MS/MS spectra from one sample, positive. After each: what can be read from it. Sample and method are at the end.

MsmsSpectrum(id="F1", precursor_mz=449.3999, charge="1+", collision_energy=27.5, x=[431.389,449.400,139.076,403.394,97.102,137.097,119.086,69.071,55.055,83.086,109.102,81.071,57.071,95.086], intensity=[100,81,36,28,22,21,20,20,19,16,16,15,15,13], annotation=["C29H51O2+ (H2O lost)","C29H53O3+ precursor","C8H11O2+","C28H51O+ (CH2O2 lost)","C7H13+","C9H13O+","C9H11+","C5H9+","C4H7+","C6H11+","C8H13+","C6H9+","C4H9+","C7H11+"])
Assignment: Composition C29H53O3+; not identified further. (p = 0.91).

MsmsSpectrum(id="F2", precursor_mz=461.2899, charge="1+", collision_energy=27.5, x=[461.290,81.071,81.034,67.055,91.055,93.071,79.055,105.070,107.086,95.050,55.055,95.086,193.123,131.086], intensity=[100,74,71,70,60,55,49,38,37,37,33,33,31,30], annotation=["C27H41O6+ precursor","C6H9+","C5H5O+","C5H7+","C7H7+","C7H9+","C6H7+","C8H9+","C8H11+","C6H7O+","C4H7+","C7H11+","C12H17O2+","C10H11+"])
Assignment: Composition C27H41O6+; not identified further. (p = 0.97).

MsmsSpectrum(id="F3", precursor_mz=447.3835, charge="1+", collision_energy=27.5, x=[447.383,139.075,83.050,121.065,181.086,55.055,93.071,180.078,163.076,127.075,57.071,135.081,71.086,95.086], intensity=[100,50,32,19,19,11,9,9,9,8,8,8,7,6], annotation=["C29H51O3+ precursor","C8H11O2+","C5H7O+","C8H9O+","C10H13O3+","C4H7+","C7H9+","C10H12O3+•","C10H11O2+","C7H11O2+","C4H9+","C9H11O+","C5H11+","C7H11+"])
Assignment: Composition C29H51O3+; not identified further. (p = 0.97).

MsmsSpectrum(id="F4", precursor_mz=446.2389, charge="1+", collision_energy=27.5, x=[203.143,145.101,175.148,119.086,231.138,105.071,185.133,249.149,147.117,161.096,133.101,85.029,93.070,143.086], intensity=[100,56,55,46,36,36,34,31,28,27,27,19,19,19], annotation=["C14H19O+","C11H13+","C13H19+","C9H11+","C15H19O2+","C8H9+","C14H17+","C15H21O3+","C11H15+","C11H13O+","C10H13+","C4H5O2+","C7H9+","C11H11+"])
Assignment: Likely formula C21H32O9 ([M+NH4]+, ion C21H36NO9+). (p = 0.96).

MsmsSpectrum(id="F5", precursor_mz=455.3888, charge="1+", collision_energy=27.5, x=[109.102,95.086,107.086,121.102,69.071,81.070,119.086,455.392,123.117,133.101,135.117,97.102,67.055,147.117], intensity=[100,94,56,55,55,49,39,34,33,31,31,28,27,26], annotation=["C8H13+","C7H11+","C8H11+","C9H13+","C5H9+","C6H9+","C9H11+","C31H51O2+ precursor","C9H15+","C10H13+","C10H15+","C7H13+","C5H7+","C11H15+"])
Assignment: Composition C31H51O2+; not identified further. Likely class: Prenol lipids. (p = 0.96).

MsmsSpectrum(id="F6", precursor_mz=460.1818, charge="1+", collision_energy=27.5, x=[131.049,149.060,73.029,85.029,97.029,115.039,133.050,145.050,69.034,103.055,127.039,57.034,61.029,55.019], intensity=[100,64,55,49,44,25,25,24,23,23,17,15,8,7], annotation=["C9H7O+","C9H9O2+","C3H5O2+","C4H5O2+","C5H5O2+","C5H7O3+","C5H9O4+","C6H9O4+","C4H5O+","C8H7+","C6H7O3+","C3H5O+","C2H5O2+","C3H3O+"])
Assignment: Likely formula C20H26O11 ([M+NH4]+, ion C20H30NO11+). (p = 0.98).
Possible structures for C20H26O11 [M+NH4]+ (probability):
O=C(C=Cc1ccccc1)OC1OC(COC2OCC(O)C(O)C2O)C(O)C(O)C1O, p=49%
1-O-E-Cinnamoyl-(6-arabinosylglucose), O=C(C=Cc1ccccc1)OC1OC(COC2OC(CO)C(O)C2O)C(O)C(O)C1O, p=5%
something else, p=46%

MsmsSpectrum(id="F7", precursor_mz=447.2019, charge="1+", collision_energy=27.5, x=[105.034,161.096,189.091,105.070,159.081,177.091,229.123,201.128,131.086,143.086,91.055,247.133,119.086,133.102], intensity=[100,53,36,22,22,21,21,20,20,17,15,15,14,13], annotation=["C7H5O+","C11H13O+","C12H13O2+","C8H9+","C11H11O+","C11H13O2+","C15H17O2+","C14H17O+","C10H11+","C11H11+","C7H7+","C15H19O3+","C9H11+","C10H13+"])
Assignment: Composition C24H31O8+; not identified further. (p = 1.00).

MsmsSpectrum(id="F8", precursor_mz=451.1240, charge="1+", collision_energy=27.5, x=[131.049,145.050,103.055,59.050,85.029,105.034,97.029,113.024,71.014,141.070,169.065,129.070,57.034,71.050], intensity=[100,52,42,32,21,13,10,8,7,7,5,5,4,4], annotation=["C9H7O+","C6H9O4+","C8H7+","C3H7O+","C4H5O2+","C7H5O+","C5H5O2+","C5H5O3+","C3H3O2+","C11H9+","C12H9O+","C10H9+","C3H5O+","C4H7O+"])
Assignment: Best formula C21H22O11 as [M+H]+; not identified further.

MsmsSpectrum(id="F9", precursor_mz=459.2228, charge="1+", collision_energy=27.5, x=[83.050,193.159,137.096,109.102,55.055,81.071,135.117,85.029,67.055,95.086,175.148,69.071,93.070,107.086], intensity=[100,77,57,33,31,26,23,20,19,18,17,16,15,14], annotation=["C5H7O+","C13H21O+","C9H13O+","C8H13+","C4H7+","C6H9+","C10H15+","C4H5O2+","C5H7+","C7H11+","C13H19+","C5H9+","C7H9+","C8H11+"])
Assignment: Composition C22H35O10+; not identified further. (p = 1.00).

MsmsSpectrum(id="F10", precursor_mz=453.3368, charge="1+", collision_energy=27.5, x=[453.341,133.102,407.331,107.086,109.102,81.071,119.086,95.086,105.070,121.102,201.164,145.101,159.117,173.133], intensity=[100,57,54,54,51,50,49,47,45,40,40,34,34,34], annotation=["C30H45O3+ precursor","C10H13+","C29H43O+ (CH2O2 lost)","C8H11+","C8H13+","C6H9+","C9H11+","C7H11+","C8H9+","C9H13+","C15H21+","C11H13+","C12H15+","C13H17+"])
Assignment: [M+H-H2O]+, C30H46O4, CC1(C(=O)O)CCC2(C)CCC3(C)C(=CC(=O)C4C5(C)CCC(O)C(C)(C)C5CCC43C)C2C1, enoxolone [level 2].

MsmsSpectrum(id="F11", precursor_mz=446.2389, charge="1+", collision_energy=27.5, x=[221.154,131.049,267.160,249.149,95.086,123.081,103.055,121.102,301.071,107.086,67.055,85.029,93.071,203.143], intensity=[100,87,65,60,37,33,31,23,16,14,12,11,11,10], annotation=["C14H21O2+","C9H7O+","C15H23O4+","C15H21O3+","C7H11+","C8H11O+","C8H7+","C9H13+","","C8H11+","C5H7+","C4H5O2+","C7H9+","C14H19O+"])
Assignment: Likely formula C21H32O9 ([M+NH4]+, ion C21H36NO9+). (p = 0.99).

MsmsSpectrum(id="F12", precursor_mz=461.2901, charge="1+", collision_energy=27.5, x=[91.055,93.070,105.070,79.055,67.055,81.071,461.290,443.279,129.070,131.086,117.070,143.086,95.086,119.086], intensity=[100,91,79,77,76,69,65,62,60,55,50,50,48,48], annotation=["C7H7+","C7H9+","C8H9+","C6H7+","C5H7+","C6H9+","C27H41O6+ precursor","C27H39O5+ (H2O lost)","C10H9+","C10H11+","C9H9+","C11H11+","C7H11+","C9H11+"])
Assignment: Composition C27H41O6+; not identified further. (p = 0.99).

MsmsSpectrum(id="F13", precursor_mz=459.2742, charge="1+", collision_energy=27.5, x=[215.143,459.275,441.264,55.055,117.070,67.055,91.055,97.102,79.055,125.096,131.086,81.071,367.227,227.128], intensity=[100,90,63,62,61,53,52,51,51,43,42,42,39,38], annotation=["C15H19O+","C27H39O6+ precursor","C27H37O5+ (H2O lost)","C4H7+","C9H9+","C5H7+","C7H7+","C7H13+","C6H7+","C8H13O+","C10H11+","C6H9+","C24H31O3+ (C3H8O3 lost)","C12H19O4+"])
Assignment: Composition C27H39O6+; not identified further. (p = 0.95).

MsmsSpectrum(id="F14", precursor_mz=445.3684, charge="1+", collision_energy=27.5, x=[139.076,69.071,81.071,95.086,83.086,445.368,57.071,55.055,93.071,107.086,97.102,71.086,165.092,109.102], intensity=[100,73,63,48,46,42,41,38,34,32,30,28,23,22], annotation=["C8H11O2+","C5H9+","C6H9+","C7H11+","C6H11+","C29H49O3+ precursor","C4H9+","C4H7+","C7H9+","C8H11+","C7H13+","C5H11+","C10H13O2+","C8H13+"])
Assignment: Composition C29H49O3+; not identified further. (p = 0.98).
Possible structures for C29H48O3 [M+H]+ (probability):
Cc1c(C)c2c(c(C=O)c1O)CCC(C)(CCCC(C)CCCC(C)CCCC(C)C)O2, p=8%
CC(=CCC1=C(C)C(=O)C2(C)OC2(C)C1=O)CCCC(C)CCCC(C)CCCC(C)C, p=4%
something else, p=88%

MsmsSpectrum(id="F15", precursor_mz=455.3888, charge="1+", collision_energy=27.5, x=[95.086,137.133,81.071,109.102,423.362,249.185,107.086,121.102,119.086,93.071,123.117,133.101,69.071,105.070], intensity=[100,61,58,47,47,46,45,42,42,34,32,32,31,30], annotation=["C7H11+","C10H17+","C6H9+","C8H13+","C30H47O+ (CH4O lost)","C16H25O2+","C8H11+","C9H13+","C9H11+","C7H9+","C9H15+","C10H13+","C5H9+","C8H9+"])
Assignment: Composition C31H51O2+; not identified further. (p = 0.96).

MsmsSpectrum(id="F16", precursor_mz=447.3836, charge="1+", collision_energy=27.5, x=[169.086,69.071,57.071,447.385,137.096,83.086,55.055,95.086,71.086,97.102,81.071,109.102,121.101,85.102], intensity=[100,80,73,73,65,55,52,48,43,42,38,31,28,27], annotation=["C9H13O3+","C5H9+","C4H9+","C29H51O3+ precursor","C9H13O+","C6H11+","C4H7+","C7H11+","C5H11+","C7H13+","C6H9+","C8H13+","C9H13+","C6H13+"])
Assignment: Composition C29H51O3+; not identified further. (p = 1.00).

MsmsSpectrum(id="F17", precursor_mz=456.2444, charge="1+", collision_energy=27.5, x=[73.029,85.029,97.029,133.050,145.050,115.039,69.034,127.039,57.034,163.060,61.029,131.049,55.019,109.102], intensity=[100,86,66,54,51,42,35,32,23,19,17,14,13,11], annotation=["C3H5O2+","C4H5O2+","C5H5O2+","C5H9O4+","C6H9O4+","C5H7O3+","C4H5O+","C6H7O3+","C3H5O+","C6H11O5+","C2H5O2+","C9H7O+","C3H3O+","C8H13+"])
Assignment: Likely formula C19H34O11 ([M+NH4]+, ion C19H38NO11+). Likely class: Fatty Acyls. (p = 0.99).
Possible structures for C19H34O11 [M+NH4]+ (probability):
CCCCCCCC(=O)OC1OC(COC2OCC(O)C(O)C2O)C(O)C(O)C1O (in silico), p=21%
something else, p=79%

MsmsSpectrum(id="F18", precursor_mz=453.3364, charge="1+", collision_energy=27.5, x=[119.086,453.337,95.086,107.086,121.102,133.101,407.331,145.101,435.328,105.070,93.071,173.133,109.102,81.071], intensity=[100,98,95,94,69,65,61,60,58,54,54,53,52,51], annotation=["C9H11+","C30H45O3+ precursor","C7H11+","C8H11+","C9H13+","C10H13+","C29H43O+ (CH2O2 lost)","C11H13+","C30H43O2+ (H2O lost)","C8H9+","C7H9+","C13H17+","C8H13+","C6H9+"])
Assignment: Composition C30H45O3+; not identified further. Likely class: Prenol lipids. (p = 1.00).

MsmsSpectrum(id="F19", precursor_mz=461.2387, charge="1+", collision_energy=27.5, x=[177.164,95.086,121.102,107.086,81.071,213.185,85.029,195.174,93.070,127.039,69.071,105.070,167.071,99.081], intensity=[100,45,39,35,28,26,24,22,20,20,18,17,16,15], annotation=["C13H21+","C7H11+","C9H13+","C8H11+","C6H9+","C13H25O2+","C4H5O2+","C13H23O+","C7H9+","C6H7O3+","C5H9+","C8H9+","C9H11O3+","C6H11O+"])
Assignment: Composition C22H37O10+; not identified further. (p = 1.00).

MsmsSpectrum(id="F20", precursor_mz=453.3366, charge="1+", collision_energy=27.5, x=[453.338,205.159,229.159,233.154,435.327,163.112,107.086,95.086,119.086,121.102,145.101,133.101,93.071,109.102], intensity=[100,45,34,29,26,26,18,18,16,15,14,14,13,13], annotation=["C30H45O3+ precursor","C14H21O+","C16H21O+","C15H21O2+","C30H43O2+ (H2O lost)","C11H15O+","C8H11+","C7H11+","C9H11+","C9H13+","C11H13+","C10H13+","C7H9+","C8H13+"])
Assignment: Composition C30H45O3+; not identified further. (p = 0.92).

MsmsSpectrum(id="F21", precursor_mz=455.1164, charge="1+", collision_energy=27.5, x=[455.116,411.127,207.063,206.055,369.116,271.042,163.039,227.053,147.044,167.070,85.029,275.140,293.149,69.034], intensity=[100,35,10,7,7,4,4,3,3,2,2,1,1,1], annotation=["C18H24NaO12+ precursor","C17H24NaO10+ (CO2 lost)","C9H12NaO4+","C9H11NaO4+•","C15H22NaO9+ (C3H2O3 lost)","","C9H7O3+","C8H12NaO6+","C9H7O2+","C9H11O3+","C4H5O2+","","",""])
Assignment: Likely formula C18H24O12 ([M+Na]+, ion C18H24NaO12+). (p = 0.94).
Possible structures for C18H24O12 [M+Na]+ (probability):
COc1cc(CO)cc(OC)c1OC1OC(COC(=O)CC(=O)O)C(O)C(O)C1O (in silico), p=19%
something else, p=81%

MsmsSpectrum(id="F22", precursor_mz=460.2395, charge="1+", collision_energy=27.5, x=[85.029,119.107,145.050,97.029,298.129,127.039,163.060,63.045,69.034,194.081,57.071,61.029,86.097,176.071], intensity=[100,78,45,27,24,23,18,17,16,15,10,10,9,8], annotation=["C4H5O2+","C6H15O2+","C6H9O4+","C5H5O2+","","C6H7O3+","C6H11O5+","C2H7O2+","C4H5O+","C10H12NO3+","C4H9+","C2H5O2+","","C10H10NO2+"])
Assignment: Likely formula C18H34O12 ([M+NH4]+, ion C18H38NO12+). (p = 0.97).
Possible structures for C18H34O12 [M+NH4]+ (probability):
CCCCOCCOC1OC(CO)C(OC2OC(CO)C(O)C(O)C2O)C(O)C1O (in silico), p=6%
CCCCOCCOC1OC(COC2OC(CO)C(O)C(O)C2O)C(O)C(O)C1O (in silico), p=4%
something else, p=90%

MsmsSpectrum(id="F23", precursor_mz=457.2074, charge="1+", collision_energy=27.5, x=[191.143,209.154,69.034,173.133,107.086,147.117,125.096,85.029,135.080,93.071,121.101,149.133,87.008,149.096], intensity=[100,79,35,22,19,17,15,14,10,9,9,9,9,9], annotation=["C13H19O+","C13H21O2+","C4H5O+","C13H17+","C8H11+","C11H15+","C8H13O+","C4H5O2+","C9H11O+","C7H9+","C9H13+","C11H17+","C3H3O3+","C10H13O+"])
Assignment: Composition C22H33O10+; not identified further. (p = 0.99).

MsmsSpectrum(id="F24", precursor_mz=461.3628, charge="1+", collision_energy=27.5, x=[81.071,137.060,401.342,69.071,57.071,95.086,83.086,71.086,183.065,55.055,127.039,97.102,109.102,173.096], intensity=[100,79,78,65,61,60,52,52,52,50,45,37,36,31], annotation=["C6H9+","C8H9O2+","C27H45O2+ (C2H4O2 lost)","C5H9+","C4H9+","C7H11+","C6H11+","C5H11+","C9H11O4+","C4H7+","C6H7O3+","C7H13+","C8H13+","C12H13O+"])
Assignment: Composition C29H49O4+; not identified further. (p = 0.99).

MsmsSpectrum(id="F25", precursor_mz=460.1821, charge="1+", collision_energy=27.5, x=[195.102,85.029,127.039,107.050,163.076,97.029,69.034,81.034,109.029,87.008,105.019,145.050,159.029,135.081], intensity=[100,90,58,57,51,44,40,37,37,36,26,24,21,18], annotation=["C11H15O3+","C4H5O2+","C6H7O3+","C7H7O+","C10H11O2+","C5H5O2+","C4H5O+","C5H5O+","C6H5O2+","C3H3O3+","C3H5O4+","C6H9O4+","C6H7O5+","C9H11O+"])
Assignment: Likely formula C20H26O11 ([M+NH4]+, ion C20H30NO11+). (p = 0.98).
Possible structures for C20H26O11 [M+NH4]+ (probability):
C=CCc1cc(OC)c(OC2OC(COC(=O)CC(=O)O)C(O)C(O)C2O)c(OC)c1 (in silico), p=11%
something else, p=89%

MsmsSpectrum(id="F26", precursor_mz=457.2071, charge="1+", collision_energy=27.5, x=[191.143,151.112,209.154,109.065,107.086,121.102,95.086,135.081,109.102,133.101,69.034,85.029,149.133,131.086], intensity=[100,61,57,48,36,30,29,29,26,24,23,19,18,17], annotation=["C13H19O+","C10H15O+","C13H21O2+","C7H9O+","C8H11+","C9H13+","C7H11+","C9H11O+","C8H13+","C10H13+","C4H5O+","C4H5O2+","C11H17+","C10H11+"])
Assignment: Likely formula C22H32O10 ([M+H]+, ion C22H33O10+). (p = 0.88).
Possible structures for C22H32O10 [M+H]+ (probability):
CC1=CC(=O)CC(C)(C)C1C=CC(C)OC1OC(COC(=O)CC(=O)O)C(O)C(O)C1O (in silico), p=14%
something else, p=86%

MsmsSpectrum(id="F27", precursor_mz=455.3521, charge="1+", collision_energy=27.5, x=[229.159,207.174,455.353,189.164,437.342,233.154,247.169,119.086,133.101,135.117,107.086,95.086,215.143,147.117], intensity=[100,98,96,58,39,37,37,32,30,29,28,23,20,19], annotation=["C16H21O+","C14H23O+","C30H47O3+ precursor","C14H21+","C30H45O2+ (H2O lost)","C15H21O2+","C16H23O2+","C9H11+","C10H13+","C10H15+","C8H11+","C7H11+","C15H19O+","C11H15+"])
Assignment: Composition C30H47O3+; not identified further. (p = 1.00).

MsmsSpectrum(id="F28", precursor_mz=454.2932, charge="1+", collision_energy=27.5, x=[313.274,62.061,57.071,71.086,282.279,85.102,95.086,155.011,81.071,98.985,393.240,67.055,83.086,109.102], intensity=[100,25,23,17,11,9,9,7,6,6,5,5,5,5], annotation=["C19H37O3+","C2H8NO+","C4H9+","C5H11+","C18H36NO+","C6H13+","C7H11+","C3H8O5P+","C6H9+","H4O4P+","C19H38O6P+ (C2H7NO lost)","C5H7+","C6H11+","C8H13+"])
Assignment: [M+H]+ of LPE 16:0, C21H44NO7P (rule-based lipid annotation).

MsmsSpectrum(id="F29", precursor_mz=445.4042, charge="1+", collision_energy=27.5, x=[95.086,81.071,69.071,109.102,137.060,107.086,93.070,57.071,121.102,83.086,55.055,123.117,177.091,149.133], intensity=[100,94,63,54,47,45,39,38,38,37,36,33,33,33], annotation=["C7H11+","C6H9+","C5H9+","C8H13+","C8H9O2+","C8H11+","C7H9+","C4H9+","C9H13+","C6H11+","C4H7+","C9H15+","C11H13O2+","C11H17+"])
Assignment: Likely formula C30H52O2 ([M+H]+, ion C30H53O2+). (p = 0.71).

MsmsSpectrum(id="F30", precursor_mz=447.2015, charge="1+", collision_energy=27.5, x=[105.034,161.096,189.091,131.049,105.070,201.128,177.091,229.123,131.086,133.102,159.081,143.086,91.054,103.055], intensity=[100,54,37,33,27,26,22,22,21,21,19,19,18,18], annotation=["C7H5O+","C11H13O+","C12H13O2+","C9H7O+","C8H9+","C14H17O+","C11H13O2+","C15H17O2+","C10H11+","C10H13+","C11H11O+","C11H11+","C7H7+","C8H7+"])
Assignment: Composition C24H31O8+; not identified further. (p = 1.00).

MsmsSpectrum(id="F31", precursor_mz=451.3214, charge="1+", collision_energy=27.5, x=[451.322,183.117,185.133,119.086,159.117,145.101,107.086,95.086,405.316,121.102,109.102,199.148,93.070,157.102], intensity=[100,81,65,57,53,50,43,42,38,35,34,33,32,32], annotation=["C30H43O3+ precursor","C14H15+","C14H17+","C9H11+","C12H15+","C11H13+","C8H11+","C7H11+","C29H41O+ (CH2O2 lost)","C9H13+","C8H13+","C15H19+","C7H9+","C12H13+"])
Assignment: Level 3: related to the [M+H-H2O]+ ion of enoxolone, CC1(C(=O)O)CCC2(C)CCC3(C)C(=CC(=O)C4C5(C)CCC(O)C(C)(C)C5CCC43C)C2C1, with -H2 (-2.0157 Da). Ion formula C30H43O3+. The link is tentative.

MsmsSpectrum(id="F32", precursor_mz=454.2934, charge="1+", collision_energy=27.5, x=[313.274,57.071,71.086,95.086,85.102,57.034,81.071,282.279,69.071,256.263,67.055,109.102,225.091,83.086], intensity=[100,29,20,15,11,9,9,9,9,8,8,7,6,5], annotation=["C19H37O3+","C4H9+","C5H11+","C7H11+","C6H13+","C3H5O+","C6H9+","C18H36NO+","C5H9+","C16H34NO+","C5H7+","C8H13+","","C6H11+"])
Assignment: Fragments are those of a lysophosphatidylethanolamine. Mass fits LPE 16:0, C21H44NO7P, as [M+H]+. Branching and the place of the chain on the backbone are not determined.

MsmsSpectrum(id="F33", precursor_mz=447.3475, charge="1+", collision_energy=27.5, x=[447.348,195.066,209.081,223.097,181.050,237.112,99.008,57.071,251.128,71.086,265.143,153.055,95.086,99.044], intensity=[100,29,17,15,14,11,10,7,7,5,5,4,4,3], annotation=["C28H47O4+ precursor","C10H11O4+","C11H13O4+","C12H15O4+","C9H9O4+","C13H17O4+","C4H3O3+","C4H9+","C14H19O4+","C5H11+","C15H21O4+","C8H9O3+","C7H11+","C5H7O2+"])
Assignment: Composition C28H47O4+; not identified further. (p = 0.93).

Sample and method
Source given for the study: Euonymus alatus
MS platform: Q Exactive
Dataset: Reference metabolome of Euonymus alatus, several tissues, redundant spectra removed
